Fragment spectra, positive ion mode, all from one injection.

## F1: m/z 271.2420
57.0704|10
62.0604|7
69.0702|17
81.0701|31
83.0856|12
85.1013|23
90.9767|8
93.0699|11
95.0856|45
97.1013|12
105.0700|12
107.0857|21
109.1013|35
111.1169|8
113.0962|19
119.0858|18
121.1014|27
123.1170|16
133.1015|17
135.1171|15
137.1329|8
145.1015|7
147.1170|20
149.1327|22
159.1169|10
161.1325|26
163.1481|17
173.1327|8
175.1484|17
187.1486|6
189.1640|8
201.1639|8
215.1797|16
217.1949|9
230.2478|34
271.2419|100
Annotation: Ion formula C20H31+; adduct and structure open. Observed at 332 s.
Peak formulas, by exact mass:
  57.0704 = C4H9+
  69.0702 = C5H9+
  81.0701 = C6H9+
  83.0856 = C6H11+
  85.1013 = C6H13+
  93.0699 = C7H9+
  95.0856 = C7H11+
  97.1013 = C7H13+
  105.0700 = C8H9+
  107.0857 = C8H11+
  109.1013 = C8H13+
  111.1169 = C8H15+
  119.0858 = C9H11+
  121.1014 = C9H13+
  123.1170 = C9H15+
  133.1015 = C10H13+
  135.1171 = C10H15+
  137.1329 = C10H17+
  145.1015 = C11H13+
  147.1170 = C11H15+
  149.1327 = C11H17+
  159.1169 = C12H15+
  161.1325 = C12H17+
  163.1481 = C12H19+
  173.1327 = C13H17+
  175.1484 = C13H19+
  187.1486 = C14H19+
  189.1640 = C14H21+
  201.1639 = C15H21+
  215.1797 = C16H23+
  217.1949 = C16H25+
  271.2419 = C20H31+ (precursor)

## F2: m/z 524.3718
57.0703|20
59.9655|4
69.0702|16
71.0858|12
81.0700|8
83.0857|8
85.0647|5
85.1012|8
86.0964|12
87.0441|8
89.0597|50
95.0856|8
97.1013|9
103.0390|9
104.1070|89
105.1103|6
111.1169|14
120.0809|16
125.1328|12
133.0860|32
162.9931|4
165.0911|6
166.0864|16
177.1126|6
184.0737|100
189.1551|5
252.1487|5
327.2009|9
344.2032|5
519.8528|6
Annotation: Fragments are those of a lysophosphatidylcholine. Mass fits LPC 18:0, C26H54NO7P, as [M+H]+. Observed at 349 s.
Peak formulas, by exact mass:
  57.0703 = C4H9+
  69.0702 = C5H9+
  71.0858 = C5H11+
  81.0700 = C6H9+
  83.0857 = C6H11+
  85.0647 = C5H9O+
  85.1012 = C6H13+
  86.0964 = C5H12N+
  87.0441 = C4H7O2+
  95.0856 = C7H11+
  97.1013 = C7H13+
  103.0390 = C4H7O3+
  104.1070 = C5H14NO+
  111.1169 = C8H15+
  120.0809 = C8H10N+
  125.1328 = C9H17+
  165.0911 = C10H13O2+
  166.0864 = C9H12NO2+
  184.0737 = C5H15NO4P+

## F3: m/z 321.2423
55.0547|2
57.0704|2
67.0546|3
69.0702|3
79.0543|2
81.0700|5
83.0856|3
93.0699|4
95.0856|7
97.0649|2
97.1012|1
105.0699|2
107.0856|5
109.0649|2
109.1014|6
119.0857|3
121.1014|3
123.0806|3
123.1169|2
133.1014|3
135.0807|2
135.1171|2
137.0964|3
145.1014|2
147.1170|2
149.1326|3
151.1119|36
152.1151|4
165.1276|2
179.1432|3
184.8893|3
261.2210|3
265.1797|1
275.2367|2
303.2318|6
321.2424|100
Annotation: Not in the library, but it fragments like FA 18:3;O offset by +26.0157 = +C2H2. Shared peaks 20, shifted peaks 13. Ion C20H33O3+, neutral C20H32O3. Treat the relationship as a lead only. Observed at 378 s.
Peak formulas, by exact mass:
  55.0547 = C4H7+
  57.0704 = C4H9+
  67.0546 = C5H7+
  69.0702 = C5H9+
  79.0543 = C6H7+
  81.0700 = C6H9+
  83.0856 = C6H11+
  93.0699 = C7H9+
  95.0856 = C7H11+
  97.0649 = C6H9O+
  97.1012 = C7H13+
  105.0699 = C8H9+
  107.0856 = C8H11+
  109.0649 = C7H9O+
  109.1014 = C8H13+
  119.0857 = C9H11+
  121.1014 = C9H13+
  123.0806 = C8H11O+
  123.1169 = C9H15+
  133.1014 = C10H13+
  135.1171 = C10H15+
  137.0964 = C9H13O+
  145.1014 = C11H13+
  147.1170 = C11H15+
  149.1326 = C11H17+
  151.1119 = C10H15O+
  165.1276 = C11H17O+
  179.1432 = C12H19O+
  303.2318 = C20H31O2+
  321.2424 = C20H33O3+ (precursor)

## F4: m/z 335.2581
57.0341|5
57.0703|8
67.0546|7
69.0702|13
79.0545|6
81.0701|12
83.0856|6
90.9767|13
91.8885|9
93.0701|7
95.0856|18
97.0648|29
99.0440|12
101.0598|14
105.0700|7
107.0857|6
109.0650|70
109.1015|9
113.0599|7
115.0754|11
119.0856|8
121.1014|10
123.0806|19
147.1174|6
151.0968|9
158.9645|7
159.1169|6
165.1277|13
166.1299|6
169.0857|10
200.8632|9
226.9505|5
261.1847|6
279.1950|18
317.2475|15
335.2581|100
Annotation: Ion formula C21H35O3+; adduct and structure open. Observed at 397 s.
Peak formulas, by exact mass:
  57.0341 = C3H5O+
  57.0703 = C4H9+
  67.0546 = C5H7+
  69.0702 = C5H9+
  79.0545 = C6H7+
  81.0701 = C6H9+
  83.0856 = C6H11+
  93.0701 = C7H9+
  95.0856 = C7H11+
  97.0648 = C6H9O+
  99.0440 = C5H7O2+
  101.0598 = C5H9O2+
  105.0700 = C8H9+
  107.0857 = C8H11+
  109.0650 = C7H9O+
  109.1015 = C8H13+
  113.0599 = C6H9O2+
  115.0754 = C6H11O2+
  119.0856 = C9H11+
  121.1014 = C9H13+
  123.0806 = C8H11O+
  147.1174 = C11H15+
  159.1169 = C12H15+
  165.1277 = C11H17O+
  169.0857 = C9H13O3+
  261.1847 = C17H25O2+
  279.1950 = C17H27O3+
  317.2475 = C21H33O2+
  335.2581 = C21H35O3+ (precursor)

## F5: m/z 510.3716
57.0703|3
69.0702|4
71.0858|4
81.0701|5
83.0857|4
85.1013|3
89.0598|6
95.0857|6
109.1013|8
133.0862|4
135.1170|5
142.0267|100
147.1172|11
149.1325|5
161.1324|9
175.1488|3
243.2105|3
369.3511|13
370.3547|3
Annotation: C29H52NO4P, [M+H]+: CC(C)CCCC(C)C1CCC2C3CC=C4CC(OP(=O)(O)OCCN)CCC4(C)C3CCC12C or an isomer (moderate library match). Observed at 379 s.
Peak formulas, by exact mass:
  69.0702 = C5H9+
  71.0858 = C5H11+
  81.0701 = C6H9+
  83.0857 = C6H11+
  95.0857 = C7H11+
  109.1013 = C8H13+
  135.1170 = C10H15+
  142.0267 = C2H9NO4P+
  147.1172 = C11H15+
  149.1325 = C11H17+
  161.1324 = C12H17+
  175.1488 = C13H19+
  243.2105 = C18H27+
  369.3511 = C27H45+

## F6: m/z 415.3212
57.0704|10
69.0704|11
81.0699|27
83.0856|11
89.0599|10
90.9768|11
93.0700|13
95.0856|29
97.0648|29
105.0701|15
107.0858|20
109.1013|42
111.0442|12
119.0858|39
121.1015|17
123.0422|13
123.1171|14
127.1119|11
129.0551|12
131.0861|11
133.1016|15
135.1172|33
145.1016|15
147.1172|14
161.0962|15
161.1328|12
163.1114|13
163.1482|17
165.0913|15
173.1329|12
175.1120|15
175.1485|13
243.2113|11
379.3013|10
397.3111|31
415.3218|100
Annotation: Ion formula C27H43O3+; adduct and structure open. Observed at 323 s.
Peak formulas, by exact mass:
  57.0704 = C4H9+
  69.0704 = C5H9+
  81.0699 = C6H9+
  83.0856 = C6H11+
  93.0700 = C7H9+
  95.0856 = C7H11+
  97.0648 = C6H9O+
  105.0701 = C8H9+
  107.0858 = C8H11+
  109.1013 = C8H13+
  111.0442 = C6H7O2+
  119.0858 = C9H11+
  121.1015 = C9H13+
  123.1171 = C9H15+
  127.1119 = C8H15O+
  129.0551 = C6H9O3+
  131.0861 = C10H11+
  133.1016 = C10H13+
  135.1172 = C10H15+
  145.1016 = C11H13+
  147.1172 = C11H15+
  161.0962 = C11H13O+
  161.1328 = C12H17+
  163.1114 = C11H15O+
  163.1482 = C12H19+
  165.0913 = C10H13O2+
  173.1329 = C13H17+
  175.1120 = C12H15O+
  175.1485 = C13H19+
  243.2113 = C18H27+
  379.3013 = C27H39O+
  397.3111 = C27H41O2+
  415.3218 = C27H43O3+ (precursor)

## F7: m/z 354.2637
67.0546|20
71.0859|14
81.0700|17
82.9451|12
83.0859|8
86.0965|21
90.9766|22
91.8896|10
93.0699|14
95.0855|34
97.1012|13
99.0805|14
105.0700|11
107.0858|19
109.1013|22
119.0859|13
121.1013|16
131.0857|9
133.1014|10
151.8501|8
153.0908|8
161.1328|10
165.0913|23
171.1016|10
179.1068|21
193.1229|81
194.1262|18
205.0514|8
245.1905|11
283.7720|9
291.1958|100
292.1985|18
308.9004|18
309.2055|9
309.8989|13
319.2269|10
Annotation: Ion formula C20H36NO4+; adduct and structure open. Observed at 321 s.
Peak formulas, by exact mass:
  67.0546 = C5H7+
  71.0859 = C5H11+
  81.0700 = C6H9+
  83.0859 = C6H11+
  93.0699 = C7H9+
  95.0855 = C7H11+
  97.1012 = C7H13+
  99.0805 = C6H11O+
  105.0700 = C8H9+
  107.0858 = C8H11+
  109.1013 = C8H13+
  119.0859 = C9H11+
  121.1013 = C9H13+
  131.0857 = C10H11+
  133.1014 = C10H13+
  153.0908 = C9H13O2+
  161.1328 = C12H17+
  165.0913 = C10H13O2+
  171.1016 = C9H15O3+
  179.1068 = C11H15O2+
  193.1229 = C12H17O2+
  245.1905 = C17H25O+
  291.1958 = C18H27O3+
  309.2055 = C18H29O4+
  319.2269 = C20H31O3+

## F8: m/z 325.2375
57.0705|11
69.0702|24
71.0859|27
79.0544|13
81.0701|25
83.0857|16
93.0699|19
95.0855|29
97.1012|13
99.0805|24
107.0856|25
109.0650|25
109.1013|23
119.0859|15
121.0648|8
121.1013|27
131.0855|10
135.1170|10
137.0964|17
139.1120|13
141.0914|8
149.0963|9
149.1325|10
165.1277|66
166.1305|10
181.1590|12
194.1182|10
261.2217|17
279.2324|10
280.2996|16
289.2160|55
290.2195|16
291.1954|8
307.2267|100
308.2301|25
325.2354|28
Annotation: Ion formula C19H33O4+; adduct and structure open. Observed at 317 s.
Peak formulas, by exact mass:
  57.0705 = C4H9+
  69.0702 = C5H9+
  71.0859 = C5H11+
  79.0544 = C6H7+
  81.0701 = C6H9+
  83.0857 = C6H11+
  93.0699 = C7H9+
  95.0855 = C7H11+
  97.1012 = C7H13+
  99.0805 = C6H11O+
  107.0856 = C8H11+
  109.0650 = C7H9O+
  109.1013 = C8H13+
  119.0859 = C9H11+
  121.0648 = C8H9O+
  121.1013 = C9H13+
  131.0855 = C10H11+
  135.1170 = C10H15+
  137.0964 = C9H13O+
  139.1120 = C9H15O+
  141.0914 = C8H13O2+
  149.0963 = C10H13O+
  149.1325 = C11H17+
  165.1277 = C11H17O+
  181.1590 = C12H21O+
  261.2217 = C18H29O+
  279.2324 = C18H31O2+
  289.2160 = C19H29O2+
  291.1954 = C18H27O3+
  307.2267 = C19H31O3+
  325.2354 = C19H33O4+ (precursor)

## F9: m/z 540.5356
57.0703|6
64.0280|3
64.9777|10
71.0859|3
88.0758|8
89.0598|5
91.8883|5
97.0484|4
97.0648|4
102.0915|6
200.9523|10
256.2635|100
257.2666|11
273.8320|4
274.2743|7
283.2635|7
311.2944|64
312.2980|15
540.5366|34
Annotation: Ion formula C34H70NO3+; adduct and structure open. Observed at 445 s.
Structure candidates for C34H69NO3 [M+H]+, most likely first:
  2-[dodecyl(2-hydroxyethyl)amino]ethyl octadecanoate, CCCCCCCCCCCCCCCCCC(=O)OCCN(CCO)CCCCCCCCCCCC, p=0.14
  something else, p=0.86
Peak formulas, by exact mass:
  57.0703 = C4H9+
  88.0758 = C4H10NO+
  102.0915 = C5H12NO+
  256.2635 = C16H34NO+
  274.2743 = C16H36NO2+
  283.2635 = C18H35O2+
  311.2944 = C20H39O2+
  540.5366 = C34H70NO3+ (precursor)

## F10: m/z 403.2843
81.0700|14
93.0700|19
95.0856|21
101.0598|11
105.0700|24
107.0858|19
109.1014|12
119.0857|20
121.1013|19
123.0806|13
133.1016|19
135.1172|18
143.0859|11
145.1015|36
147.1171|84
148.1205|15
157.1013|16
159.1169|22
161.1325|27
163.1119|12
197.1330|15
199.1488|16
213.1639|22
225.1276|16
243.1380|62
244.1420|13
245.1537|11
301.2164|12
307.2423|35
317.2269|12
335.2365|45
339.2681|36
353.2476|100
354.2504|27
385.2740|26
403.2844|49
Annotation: Ion formula C25H39O4+; adduct and structure open. Likely class: Steroids and steroid derivatives. Observed at 332 s.
Structure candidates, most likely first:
  COC(=O)CCC(C)C1CCC2C3CCC4CC(O)CCC4(C)C3=CC(=O)C12C as [M+H]+, p=0.23
  COC(=O)CCC(C)C1CCC2C3C(O)CC4CC(O)CCC4(C)C3CC(=O)C12C as [M+H-H2O]+, p=0.06
  something else, p=0.71
Peak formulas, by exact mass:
  81.0700 = C6H9+
  93.0700 = C7H9+
  95.0856 = C7H11+
  101.0598 = C5H9O2+
  105.0700 = C8H9+
  107.0858 = C8H11+
  109.1014 = C8H13+
  119.0857 = C9H11+
  121.1013 = C9H13+
  123.0806 = C8H11O+
  133.1016 = C10H13+
  135.1172 = C10H15+
  143.0859 = C11H11+
  145.1015 = C11H13+
  147.1171 = C11H15+
  157.1013 = C12H13+
  159.1169 = C12H15+
  161.1325 = C12H17+
  163.1119 = C11H15O+
  197.1330 = C15H17+
  199.1488 = C15H19+
  213.1639 = C16H21+
  243.1380 = C16H19O2+
  245.1537 = C16H21O2+
  301.2164 = C20H29O2+
  307.2423 = C23H31+
  317.2269 = C24H29+
  335.2365 = C24H31O+
  339.2681 = C24H35O+
  353.2476 = C24H33O2+
  385.2740 = C25H37O3+
  403.2844 = C25H39O4+ (precursor)
